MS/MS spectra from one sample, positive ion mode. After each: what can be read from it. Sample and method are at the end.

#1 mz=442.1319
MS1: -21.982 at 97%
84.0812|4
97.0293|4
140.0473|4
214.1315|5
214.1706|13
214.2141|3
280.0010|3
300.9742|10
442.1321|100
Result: Likely formula C17H25NO11 ([M+Na]+, ion C17H25NNaO11+). Likely class: Fatty Acyls. This ion alone may not settle the call. (p = 0.92). RT = 284 s Energy setting: 40.

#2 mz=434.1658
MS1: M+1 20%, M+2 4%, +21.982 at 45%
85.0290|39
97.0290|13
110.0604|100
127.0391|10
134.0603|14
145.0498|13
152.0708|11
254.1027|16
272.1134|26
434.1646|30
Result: Ion formula C18H28NO11+; adduct and structure open. (p = 1.00). RT = 282 s Energy setting: 40.

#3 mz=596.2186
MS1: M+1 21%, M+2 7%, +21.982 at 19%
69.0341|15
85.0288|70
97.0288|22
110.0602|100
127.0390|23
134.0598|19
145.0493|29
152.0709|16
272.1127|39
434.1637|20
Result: Ion formula C24H38NO16+; adduct and structure open. (p = 1.00). RT = 281 s Energy setting: 40.

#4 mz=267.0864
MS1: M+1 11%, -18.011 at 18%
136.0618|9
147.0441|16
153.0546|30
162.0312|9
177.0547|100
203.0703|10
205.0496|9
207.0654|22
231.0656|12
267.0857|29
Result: Ion formula C13H15O6+; adduct and structure open. (p = 0.95). RT = 283 s Energy setting: 40.

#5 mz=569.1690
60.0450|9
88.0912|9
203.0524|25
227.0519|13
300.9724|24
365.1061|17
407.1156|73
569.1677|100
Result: Likely formula C20H34O17 ([M+Na]+, ion C20H34NaO17+). Likely class: Organooxygen compounds. (p = 0.98). RT = 285 s Energy setting: 40.

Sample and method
Species: Triticum aestivum
Acquired on: Thermo Q Exactive HF-X Orbitrap
Strain: Zhengmai 7698
Extract: 80% methanol
Method: positive polarity, C18
Material: grain
Sample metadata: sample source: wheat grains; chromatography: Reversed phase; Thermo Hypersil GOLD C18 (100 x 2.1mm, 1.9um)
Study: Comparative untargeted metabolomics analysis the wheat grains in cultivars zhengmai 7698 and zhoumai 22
